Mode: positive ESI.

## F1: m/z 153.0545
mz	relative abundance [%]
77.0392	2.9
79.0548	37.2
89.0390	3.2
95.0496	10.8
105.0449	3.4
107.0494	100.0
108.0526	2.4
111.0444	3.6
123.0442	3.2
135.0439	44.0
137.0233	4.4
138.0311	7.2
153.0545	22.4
Likely formula C8H8O3 ([M+H]+, ion C8H9O3+). Collision energy 27.5.
Assigned peaks: m/z 153.0545 precursor; m/z 137.0233 C7H5O3+ (loss of CH4); m/z 135.0439 C8H7O2+ (loss of H2O); m/z 107.0494 C7H7O+ (loss of CH2O2); m/z 95.0496 C6H7O+ (loss of C2H2O2); m/z 79.0548 C6H7+ (loss of C2H2O3)

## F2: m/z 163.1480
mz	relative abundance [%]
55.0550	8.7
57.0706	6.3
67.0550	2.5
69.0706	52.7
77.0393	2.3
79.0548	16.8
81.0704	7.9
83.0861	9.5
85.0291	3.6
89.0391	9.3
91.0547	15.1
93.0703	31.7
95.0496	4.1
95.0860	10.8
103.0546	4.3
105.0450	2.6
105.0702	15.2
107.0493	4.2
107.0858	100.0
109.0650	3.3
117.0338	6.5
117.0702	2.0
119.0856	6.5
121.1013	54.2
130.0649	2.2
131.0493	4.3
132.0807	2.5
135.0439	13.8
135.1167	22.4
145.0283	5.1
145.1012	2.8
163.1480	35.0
Composition C12H19+; not identified further. Collision energy 27.5.
Assigned peaks: m/z 163.1480 precursor; m/z 135.1167 C10H15+ (loss of C2H4); m/z 121.1013 C9H13+ (loss of C3H6); m/z 119.0856 C9H11+ (loss of C3H8); m/z 107.0858 C8H11+ (loss of C4H8); m/z 105.0702 C8H9+ (loss of C4H10); m/z 95.0860 C7H11+ (loss of C5H8); m/z 93.0703 C7H9+ (loss of C5H10); m/z 91.0547 C7H7+ (loss of C5H12); m/z 83.0861 C6H11+ (loss of C6H8); m/z 81.0704 C6H9+ (loss of C6H10); m/z 79.0548 C6H7+ (loss of C6H12); m/z 69.0706 C5H9+ (loss of C7H10); m/z 57.0706 C4H9+; m/z 55.0550 C4H7+

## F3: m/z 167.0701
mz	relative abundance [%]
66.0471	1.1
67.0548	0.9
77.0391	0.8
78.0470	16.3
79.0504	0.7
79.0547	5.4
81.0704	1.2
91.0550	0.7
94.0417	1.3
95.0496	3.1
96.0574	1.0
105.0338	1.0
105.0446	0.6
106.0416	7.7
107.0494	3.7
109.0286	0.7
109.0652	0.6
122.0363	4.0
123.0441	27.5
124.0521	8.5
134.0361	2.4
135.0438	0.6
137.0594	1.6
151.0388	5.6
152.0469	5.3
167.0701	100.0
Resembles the [M+H]+ spectrum of 4-Allylpyrocatechol (C=CCc1ccc(O)c(O)c1, m/z 151.0754); the precursor differs by +O. So [M+H]+ of C9H10O3. The formula is firmer than the structure. Collision energy 27.5.
Assigned peaks: m/z 167.0701 precursor; m/z 152.0469 C8H8O3+•; m/z 151.0388 C8H7O3+ (loss of CH4); m/z 135.0438 C8H7O2+ (loss of CH4O); m/z 124.0521 C7H8O2+•; m/z 123.0441 C7H7O2+ (loss of C2H4O); m/z 122.0363 C7H6O2+•; m/z 107.0494 C7H7O+ (loss of C2H4O2); m/z 106.0416 C7H6O+•; m/z 105.0338 C7H5O+ (loss of C2H6O2); m/z 95.0496 C6H7O+ (loss of C3H4O2); m/z 91.0550 C7H7+ (loss of C2H4O3); m/z 79.0547 C6H7+ (loss of C3H4O3); m/z 67.0548 C5H7+

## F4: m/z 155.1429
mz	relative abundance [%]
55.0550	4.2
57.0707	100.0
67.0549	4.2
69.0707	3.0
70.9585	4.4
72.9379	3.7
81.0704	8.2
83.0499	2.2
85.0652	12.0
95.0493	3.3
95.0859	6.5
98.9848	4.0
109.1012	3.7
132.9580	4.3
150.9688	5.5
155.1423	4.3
Likely formula C10H18O ([M+H]+, ion C10H19O+). Collision energy 27.5.
Assigned peaks: m/z 155.1423 precursor; m/z 95.0859 C7H11+ (loss of C3H8O); m/z 85.0652 C5H9O+ (loss of C5H10); m/z 81.0704 C6H9+ (loss of C4H10O); m/z 67.0549 C5H7+ (loss of C5H12O); m/z 57.0707 C4H9+ (loss of C6H10O); m/z 55.0550 C4H7+

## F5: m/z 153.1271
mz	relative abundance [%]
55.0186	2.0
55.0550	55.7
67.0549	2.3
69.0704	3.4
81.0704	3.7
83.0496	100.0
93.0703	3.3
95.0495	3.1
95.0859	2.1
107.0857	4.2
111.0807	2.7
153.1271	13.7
Composition C10H17O+; not identified further. Collision energy 27.5.
Assigned peaks: m/z 153.1271 precursor; m/z 107.0857 C8H11+ (loss of C2H6O); m/z 83.0496 C5H7O+ (loss of C5H10); m/z 55.0550 C4H7+ (loss of C6H10O)

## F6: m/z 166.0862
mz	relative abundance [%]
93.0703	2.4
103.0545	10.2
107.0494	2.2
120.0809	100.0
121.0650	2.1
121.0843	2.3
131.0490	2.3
Neutral formula C9H11NO2 ([M+H]+); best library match Phenylalanine, SMILES NC(Cc1ccccc1)C(=O)O. Collision energy 27.5.
Assigned peaks: m/z 131.0490 C9H7O+ (loss of H2O + NH3); m/z 120.0809 C8H10N+ (loss of CH2O2); m/z 107.0494 C7H7O+ (loss of C2H5NO); m/z 103.0545 C8H7+ (loss of CH5NO2); m/z 93.0703 C7H9+ (loss of C2H3NO2)

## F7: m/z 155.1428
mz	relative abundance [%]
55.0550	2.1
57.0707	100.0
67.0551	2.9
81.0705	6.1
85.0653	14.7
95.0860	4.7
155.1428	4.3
Likely formula C10H18O ([M+H]+, ion C10H19O+). Collision energy 27.5.
Assigned peaks: m/z 155.1428 precursor; m/z 95.0860 C7H11+ (loss of C3H8O); m/z 85.0653 C5H9O+ (loss of C5H10); m/z 81.0705 C6H9+ (loss of C4H10O); m/z 57.0707 C4H9+ (loss of C6H10O)

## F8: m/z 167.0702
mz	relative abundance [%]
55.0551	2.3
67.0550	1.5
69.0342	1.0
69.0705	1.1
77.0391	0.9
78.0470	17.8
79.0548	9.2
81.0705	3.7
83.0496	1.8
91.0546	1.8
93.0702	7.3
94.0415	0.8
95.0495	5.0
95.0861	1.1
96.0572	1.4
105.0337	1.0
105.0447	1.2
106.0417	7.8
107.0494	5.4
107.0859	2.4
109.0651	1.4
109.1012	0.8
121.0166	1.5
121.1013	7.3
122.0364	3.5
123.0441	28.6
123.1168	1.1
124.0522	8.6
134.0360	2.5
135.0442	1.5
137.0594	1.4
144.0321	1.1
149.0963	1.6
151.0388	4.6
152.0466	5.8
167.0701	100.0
Composition C9H11O3+; not identified further. Collision energy 27.5.
Chance of each structure for C9H12O4 [M+H-H2O]+: 0.29 COc1cc(CO)cc(OC)c1O; 0.71 other
Assigned peaks: m/z 167.0701 precursor; m/z 152.0466 C8H8O3+•; m/z 151.0388 C8H7O3+ (loss of CH4); m/z 137.0594 C8H9O2+ (loss of CH2O); m/z 135.0442 C8H7O2+ (loss of CH4O); m/z 124.0522 C7H8O2+•; m/z 123.0441 C7H7O2+ (loss of C2H4O); m/z 122.0364 C7H6O2+•; m/z 109.0651 C7H9O+ (loss of C2H2O2); m/z 107.0494 C7H7O+ (loss of C2H4O2); m/z 106.0417 C7H6O+•; m/z 95.0495 C6H7O+ (loss of C3H4O2); m/z 93.0702 C7H9+ (loss of C2H2O3); m/z 91.0546 C7H7+ (loss of C2H4O3); m/z 83.0496 C5H7O+ (loss of C4H4O2); m/z 81.0705 C6H9+ (loss of C3H2O3); m/z 79.0548 C6H7+ (loss of C3H4O3); m/z 78.0470 C6H6+•; m/z 67.0550 C5H7+; m/z 55.0551 C4H7+

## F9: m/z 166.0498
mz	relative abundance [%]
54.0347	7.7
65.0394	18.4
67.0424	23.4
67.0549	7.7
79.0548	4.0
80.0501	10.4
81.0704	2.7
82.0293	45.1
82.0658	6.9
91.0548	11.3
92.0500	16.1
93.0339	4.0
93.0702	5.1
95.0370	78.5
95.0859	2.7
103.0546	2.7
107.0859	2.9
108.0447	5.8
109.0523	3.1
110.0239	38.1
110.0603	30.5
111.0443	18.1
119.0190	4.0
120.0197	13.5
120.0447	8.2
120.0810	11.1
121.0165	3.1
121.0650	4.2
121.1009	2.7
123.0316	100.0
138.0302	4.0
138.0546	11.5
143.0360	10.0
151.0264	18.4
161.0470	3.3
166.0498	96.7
Composition C8H8NO3+; not identified further. Collision energy 27.5.
Chance of each structure for C8H9NO4 [M+H-H2O]+: 0.08 3-amino-2-hydroxy-4-methoxybenzoic acid, COc1ccc(C(=O)O)c(O)c1N; 0.05 6-amino-2-hydroxy-3-methoxybenzoic acid, COc1ccc(N)c(C(=O)O)c1O; 0.05 COc1ccc(N)c(O)c1C(=O)O (in silico); 0.82 other
Assigned peaks: m/z 166.0498 precursor; m/z 151.0264 C7H5NO3+•; m/z 138.0546 C7H8NO2+ (loss of CO); m/z 123.0316 C6H5NO2+•; m/z 120.0447 C7H6NO+ (loss of CH2O2); m/z 120.0197 C7H4O2+•; m/z 111.0443 C6H7O2+ (loss of C2HNO); m/z 110.0603 C6H8NO+ (loss of C2O2); m/z 110.0239 C5H4NO2+ (loss of C3H4O); m/z 108.0447 C6H6NO+ (loss of C2H2O2); m/z 95.0370 C5H5NO+•; m/z 92.0500 C6H6N+ (loss of C2H2O3); m/z 91.0548 C7H7+ (loss of CHNO3); m/z 82.0658 C5H8N+ (loss of C3O3); m/z 82.0293 C4H4NO+ (loss of C4H4O2); m/z 80.0501 C5H6N+ (loss of C3H2O3); m/z 67.0549 C5H7+ (loss of C3HNO3); m/z 65.0394 C5H5+; m/z 54.0347 C3H4N+

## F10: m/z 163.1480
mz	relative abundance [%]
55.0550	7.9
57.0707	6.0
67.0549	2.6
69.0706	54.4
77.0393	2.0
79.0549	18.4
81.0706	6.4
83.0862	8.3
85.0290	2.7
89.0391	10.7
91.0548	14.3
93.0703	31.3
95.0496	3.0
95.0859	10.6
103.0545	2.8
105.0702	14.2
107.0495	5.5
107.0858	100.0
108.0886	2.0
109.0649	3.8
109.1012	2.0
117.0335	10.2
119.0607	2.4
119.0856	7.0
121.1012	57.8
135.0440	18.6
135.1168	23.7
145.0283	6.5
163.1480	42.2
Composition C12H19+; not identified further. Collision energy 27.5.
Assigned peaks: m/z 163.1480 precursor; m/z 135.1168 C10H15+ (loss of C2H4); m/z 121.1012 C9H13+ (loss of C3H6); m/z 119.0856 C9H11+ (loss of C3H8); m/z 107.0858 C8H11+ (loss of C4H8); m/z 105.0702 C8H9+ (loss of C4H10); m/z 95.0859 C7H11+ (loss of C5H8); m/z 93.0703 C7H9+ (loss of C5H10); m/z 91.0548 C7H7+ (loss of C5H12); m/z 83.0862 C6H11+ (loss of C6H8); m/z 81.0706 C6H9+ (loss of C6H10); m/z 79.0549 C6H7+ (loss of C6H12); m/z 69.0706 C5H9+ (loss of C7H10); m/z 57.0707 C4H9+; m/z 55.0550 C4H7+

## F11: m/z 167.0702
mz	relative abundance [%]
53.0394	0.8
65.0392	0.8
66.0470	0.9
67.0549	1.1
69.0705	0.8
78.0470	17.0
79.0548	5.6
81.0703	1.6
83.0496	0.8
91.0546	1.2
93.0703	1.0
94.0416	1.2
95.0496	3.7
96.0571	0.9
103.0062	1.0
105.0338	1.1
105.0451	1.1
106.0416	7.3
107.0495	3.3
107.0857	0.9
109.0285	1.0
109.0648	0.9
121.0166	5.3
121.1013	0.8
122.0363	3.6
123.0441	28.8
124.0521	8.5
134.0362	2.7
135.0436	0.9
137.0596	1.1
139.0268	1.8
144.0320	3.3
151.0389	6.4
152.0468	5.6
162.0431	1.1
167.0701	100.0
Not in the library, but it fragments like 4-Allylpyrocatechol (C=CCc1ccc(O)c(O)c1) offset by +15.9949 = +O. Likely C9H10O3, observed as [M+H]+. The link is tentative. Collision energy 27.5.
Assigned peaks: m/z 167.0701 precursor; m/z 152.0468 C8H8O3+•; m/z 151.0389 C8H7O3+ (loss of CH4); m/z 135.0436 C8H7O2+ (loss of CH4O); m/z 124.0521 C7H8O2+•; m/z 123.0441 C7H7O2+ (loss of C2H4O); m/z 122.0363 C7H6O2+•; m/z 107.0495 C7H7O+ (loss of C2H4O2); m/z 106.0416 C7H6O+•; m/z 105.0338 C7H5O+ (loss of C2H6O2); m/z 95.0496 C6H7O+ (loss of C3H4O2); m/z 91.0546 C7H7+ (loss of C2H4O3); m/z 83.0496 C5H7O+ (loss of C4H4O2); m/z 79.0548 C6H7+ (loss of C3H4O3); m/z 67.0549 C5H7+; m/z 65.0392 C5H5+

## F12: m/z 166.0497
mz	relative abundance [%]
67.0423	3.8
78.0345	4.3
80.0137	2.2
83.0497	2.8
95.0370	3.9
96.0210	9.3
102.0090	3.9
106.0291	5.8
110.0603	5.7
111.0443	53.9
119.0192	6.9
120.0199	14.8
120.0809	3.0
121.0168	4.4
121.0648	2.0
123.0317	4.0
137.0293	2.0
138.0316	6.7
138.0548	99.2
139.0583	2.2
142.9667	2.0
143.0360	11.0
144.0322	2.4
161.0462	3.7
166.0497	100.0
Composition C8H8NO3+; not identified further. Collision energy 27.5.
Assigned peaks: m/z 166.0497 precursor; m/z 138.0548 C7H8NO2+ (loss of CO); m/z 120.0199 C7H4O2+•; m/z 111.0443 C6H7O2+ (loss of C2HNO); m/z 110.0603 C6H8NO+ (loss of C2O2); m/z 106.0291 C6H4NO+ (loss of C2H4O2); m/z 78.0345 C5H4N+ (loss of C3H4O3)

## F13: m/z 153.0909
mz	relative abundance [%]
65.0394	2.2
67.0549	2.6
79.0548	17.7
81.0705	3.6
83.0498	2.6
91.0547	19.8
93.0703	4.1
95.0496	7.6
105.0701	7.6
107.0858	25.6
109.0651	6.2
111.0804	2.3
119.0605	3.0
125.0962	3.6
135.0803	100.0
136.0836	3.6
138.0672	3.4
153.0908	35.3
Likely formula C9H12O2 ([M+H]+, ion C9H13O2+). Collision energy 27.5.
Assigned peaks: m/z 153.0908 precursor; m/z 135.0803 C9H11O+ (loss of H2O); m/z 109.0651 C7H9O+ (loss of C2H4O); m/z 107.0858 C8H11+ (loss of CH2O2); m/z 105.0701 C8H9+ (loss of CH4O2); m/z 95.0496 C6H7O+ (loss of C3H6O); m/z 93.0703 C7H9+ (loss of C2H4O2); m/z 91.0547 C7H7+ (loss of C2H6O2); m/z 79.0548 C6H7+ (loss of C3H6O2)

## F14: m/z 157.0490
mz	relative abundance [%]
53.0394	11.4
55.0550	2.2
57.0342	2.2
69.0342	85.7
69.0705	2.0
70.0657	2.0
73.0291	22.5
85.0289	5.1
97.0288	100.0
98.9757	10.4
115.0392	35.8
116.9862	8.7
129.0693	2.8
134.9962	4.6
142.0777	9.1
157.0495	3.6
Composition C7H9O4+; not identified further. Collision energy 27.5.
Assigned peaks: m/z 157.0495 precursor; m/z 115.0392 C5H7O3+ (loss of C2H2O); m/z 97.0288 C5H5O2+ (loss of C2H4O2); m/z 85.0289 C4H5O2+ (loss of C3H4O2); m/z 73.0291 C3H5O2+ (loss of C4H4O2); m/z 69.0342 C4H5O+ (loss of C3H4O3); m/z 53.0394 C4H5+

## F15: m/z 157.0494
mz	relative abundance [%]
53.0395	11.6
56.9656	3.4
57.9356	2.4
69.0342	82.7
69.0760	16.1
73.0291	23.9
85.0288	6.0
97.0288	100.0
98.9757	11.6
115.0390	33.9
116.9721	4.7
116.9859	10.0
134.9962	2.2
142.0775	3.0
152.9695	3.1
Composition C7H9O4+; not identified further. Collision energy 27.5.
Assigned peaks: m/z 115.0390 C5H7O3+ (loss of C2H2O); m/z 97.0288 C5H5O2+ (loss of C2H4O2); m/z 85.0288 C4H5O2+ (loss of C3H4O2); m/z 73.0291 C3H5O2+ (loss of C4H4O2); m/z 69.0342 C4H5O+ (loss of C3H4O3); m/z 53.0395 C4H5+

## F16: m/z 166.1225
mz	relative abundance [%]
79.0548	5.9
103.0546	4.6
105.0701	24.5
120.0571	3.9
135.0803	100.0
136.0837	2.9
Composition C10H16NO+; not identified further. Collision energy 27.5.
Assigned peaks: m/z 135.0803 C9H11O+ (loss of CH5N); m/z 105.0701 C8H9+ (loss of C2H7NO); m/z 103.0546 C8H7+ (loss of C2H9NO); m/z 79.0548 C6H7+ (loss of C4H9NO)

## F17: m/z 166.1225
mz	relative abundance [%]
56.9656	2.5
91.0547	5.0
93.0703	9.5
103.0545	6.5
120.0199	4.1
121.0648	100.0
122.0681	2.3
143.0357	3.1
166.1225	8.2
Composition C10H16NO+; not identified further. Collision energy 27.5.
Assigned peaks: m/z 166.1225 precursor; m/z 121.0648 C8H9O+ (loss of C2H7N); m/z 103.0545 C8H7+ (loss of C2H9NO); m/z 93.0703 C7H9+ (loss of C3H7NO); m/z 91.0547 C7H7+ (loss of C3H9NO)

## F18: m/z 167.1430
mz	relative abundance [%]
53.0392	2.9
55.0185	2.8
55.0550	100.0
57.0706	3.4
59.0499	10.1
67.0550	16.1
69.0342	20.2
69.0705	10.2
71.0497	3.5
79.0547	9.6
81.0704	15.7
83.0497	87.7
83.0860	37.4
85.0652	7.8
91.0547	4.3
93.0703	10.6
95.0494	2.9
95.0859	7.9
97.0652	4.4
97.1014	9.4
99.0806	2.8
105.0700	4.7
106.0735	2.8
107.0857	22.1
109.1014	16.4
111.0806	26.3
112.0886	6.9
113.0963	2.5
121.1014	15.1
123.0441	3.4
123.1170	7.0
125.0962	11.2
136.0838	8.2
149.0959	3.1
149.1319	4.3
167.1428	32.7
Likely formula C11H18O ([M+H]+, ion C11H19O+). Collision energy 27.5.
Assigned peaks: m/z 167.1428 precursor; m/z 149.1319 C11H17+ (loss of H2O); m/z 125.0962 C8H13O+ (loss of C3H6); m/z 123.1170 C9H15+ (loss of C2H4O); m/z 121.1014 C9H13+ (loss of C2H6O); m/z 111.0806 C7H11O+ (loss of C4H8); m/z 109.1014 C8H13+ (loss of C3H6O); m/z 107.0857 C8H11+ (loss of C3H8O); m/z 105.0700 C8H9+ (loss of C3H10O); m/z 97.1014 C7H13+ (loss of C4H6O); m/z 97.0652 C6H9O+ (loss of C5H10); m/z 95.0859 C7H11+ (loss of C4H8O); m/z 93.0703 C7H9+ (loss of C4H10O); m/z 91.0547 C7H7+ (loss of C4H12O); m/z 85.0652 C5H9O+ (loss of C6H10); m/z 83.0860 C6H11+ (loss of C5H8O); m/z 83.0497 C5H7O+ (loss of C6H12); m/z 81.0704 C6H9+ (loss of C5H10O); m/z 79.0547 C6H7+ (loss of C5H12O); m/z 69.0705 C5H9+ (loss of C6H10O); m/z 69.0342 C4H5O+ (loss of C7H14); m/z 67.0550 C5H7+; m/z 59.0499 C3H7O+; m/z 55.0550 C4H7+

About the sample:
Species named by the depositors: Aconitum carmichaelii
Acquired on: Q Exactive
Dataset: Reference metabolome of Aconitum carmichaelii, several tissues, redundant spectra removed
